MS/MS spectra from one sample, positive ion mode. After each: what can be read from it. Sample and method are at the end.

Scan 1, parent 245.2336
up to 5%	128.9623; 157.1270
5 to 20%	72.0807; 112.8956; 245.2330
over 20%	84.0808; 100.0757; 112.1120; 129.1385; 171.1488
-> [M+H]+ of N1-acetylspermine (C12H28N4O); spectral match. CC(=O)NCCCNCCCCNCCCN. Belongs to Organic acids and derivatives > Carboxylic acids and derivatives. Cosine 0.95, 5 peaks. RT = 0.8 min

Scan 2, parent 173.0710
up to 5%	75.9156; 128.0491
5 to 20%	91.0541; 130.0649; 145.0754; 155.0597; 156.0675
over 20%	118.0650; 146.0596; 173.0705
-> Likely formula C10H8N2O ([M+H]+, ion C10H9N2O+). Confidence 0.92. RT = 0.8 min

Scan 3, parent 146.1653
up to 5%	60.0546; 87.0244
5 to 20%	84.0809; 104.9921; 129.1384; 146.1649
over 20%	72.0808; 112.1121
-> Level 2: spermidine | C7H19N3 | [M+H]+ | NCCCCNCCCN. (Organonitrogen compounds). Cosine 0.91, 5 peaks. RT = 0.8 min

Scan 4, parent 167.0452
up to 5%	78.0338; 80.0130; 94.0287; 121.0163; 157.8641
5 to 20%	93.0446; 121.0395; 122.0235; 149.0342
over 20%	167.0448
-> Likely formula C7H6N2O3 ([M+H]+, ion C7H7N2O3+). Confidence 0.91. RT = 0.9 min

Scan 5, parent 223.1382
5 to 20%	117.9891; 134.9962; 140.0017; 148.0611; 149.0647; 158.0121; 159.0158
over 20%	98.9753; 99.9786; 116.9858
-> Unknown. RT = 0.9 min

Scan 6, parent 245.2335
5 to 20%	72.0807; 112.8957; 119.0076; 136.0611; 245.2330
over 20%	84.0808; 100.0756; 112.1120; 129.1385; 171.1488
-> Level 2: N1-acetylspermine | C12H28N4O | [M+H]+ | CC(=O)NCCCNCCCCNCCCN. Compound class: Carboxylic acids and derivatives. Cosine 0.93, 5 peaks. RT = 0.9 min

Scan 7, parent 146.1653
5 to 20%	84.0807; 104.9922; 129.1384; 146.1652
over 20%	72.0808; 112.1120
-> Best structure, with high confidence: spermidine, NCCCCNCCCN (C7H19N3, [M+H]+). Class: Organonitrogen compounds. Confidence 0.96. RT = 0.9 min.
Structure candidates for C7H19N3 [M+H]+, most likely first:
spermidine, NCCCCNCCCN: 96%
not listed: 4%

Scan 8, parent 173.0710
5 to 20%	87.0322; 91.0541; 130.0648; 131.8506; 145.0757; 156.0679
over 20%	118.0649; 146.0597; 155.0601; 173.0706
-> Likely formula C10H8N2O ([M+H]+, ion C10H9N2O+). Confidence 0.88. RT = 0.9 min

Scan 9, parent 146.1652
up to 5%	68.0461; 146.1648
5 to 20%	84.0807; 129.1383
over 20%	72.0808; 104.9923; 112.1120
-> Best structure, with high confidence: spermidine, NCCCCNCCCN (C7H19N3, [M+H]+). Class: Organonitrogen compounds. Confidence 0.96. RT = 1.0 min.
Structure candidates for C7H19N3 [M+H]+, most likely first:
spermidine, NCCCCNCCCN: 96%
not listed: 4%

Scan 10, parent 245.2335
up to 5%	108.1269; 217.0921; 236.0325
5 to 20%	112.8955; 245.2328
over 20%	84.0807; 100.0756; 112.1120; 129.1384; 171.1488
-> Level 2: N1-acetylspermine | C12H28N4O | [M+H]+ | CC(=O)NCCCNCCCCNCCCN. Compound class: Organic acids and derivatives / Carboxylic acids and derivatives. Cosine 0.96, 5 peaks. RT = 1.0 min

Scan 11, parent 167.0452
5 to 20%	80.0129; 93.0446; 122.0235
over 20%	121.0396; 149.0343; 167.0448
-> Likely formula C7H6N2O3 ([M+H]+, ion C7H7N2O3+). Confidence 0.91. RT = 1.1 min

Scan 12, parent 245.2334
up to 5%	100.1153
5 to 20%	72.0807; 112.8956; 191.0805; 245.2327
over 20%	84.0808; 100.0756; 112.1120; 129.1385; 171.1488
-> N1-acetylspermine, C12H28N4O, [M+H]+, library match (level 2). SMILES CC(=O)NCCCNCCCCNCCCN. Compound class: Organic acids and derivatives > Carboxylic acids and derivatives. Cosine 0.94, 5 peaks. RT = 1.1 min

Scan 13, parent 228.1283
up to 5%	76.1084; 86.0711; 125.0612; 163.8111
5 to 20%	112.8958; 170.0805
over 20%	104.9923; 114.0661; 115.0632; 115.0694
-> Not annotated. RT = 1.1 min

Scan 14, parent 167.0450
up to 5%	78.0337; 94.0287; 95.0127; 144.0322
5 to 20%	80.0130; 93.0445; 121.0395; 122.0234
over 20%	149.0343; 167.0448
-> Likely formula C7H6N2O3 ([M+H]+, ion C7H7N2O3+). Confidence 0.90. RT = 1.2 min

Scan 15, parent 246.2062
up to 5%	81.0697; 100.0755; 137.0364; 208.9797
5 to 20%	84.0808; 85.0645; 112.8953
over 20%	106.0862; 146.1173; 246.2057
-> Likely formula C13H27NO3 ([M+H]+, ion C13H28NO3+). Confidence 0.98. RT = 1.3 min.
Structure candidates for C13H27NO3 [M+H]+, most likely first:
CC1(C)CC(O)CC(C)(C)N1CCOCCO (in silico): 17%
CC(C)(O)CON1C(C)(C)CC(O)CC1(C)C: 9%
not listed: 74%

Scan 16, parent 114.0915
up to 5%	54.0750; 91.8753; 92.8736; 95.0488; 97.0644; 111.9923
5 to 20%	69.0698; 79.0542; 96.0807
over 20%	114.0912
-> Composition C6H12NO+; not identified further. Confidence 1.00. RT = 1.4 min

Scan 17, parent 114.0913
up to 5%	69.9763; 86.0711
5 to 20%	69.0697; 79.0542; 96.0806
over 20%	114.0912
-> Composition C6H12NO+; not identified further. Confidence 1.00. RT = 1.5 min

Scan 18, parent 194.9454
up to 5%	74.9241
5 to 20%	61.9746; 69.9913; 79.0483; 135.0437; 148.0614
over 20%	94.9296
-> Unassigned. RT = 1.5 min

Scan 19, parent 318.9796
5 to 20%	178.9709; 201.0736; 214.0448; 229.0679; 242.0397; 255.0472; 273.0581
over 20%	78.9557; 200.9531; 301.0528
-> No annotation. RT = 1.5 min

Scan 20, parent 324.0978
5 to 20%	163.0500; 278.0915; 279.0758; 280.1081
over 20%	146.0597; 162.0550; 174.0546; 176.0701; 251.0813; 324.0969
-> Composition C17H14N3O4+; not identified further. Confidence 1.00. RT = 2.2 min

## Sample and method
Instrument: Thermo Fusion
Sample: run type: standard; material: metabolite standards; method: positive ion mode
Study: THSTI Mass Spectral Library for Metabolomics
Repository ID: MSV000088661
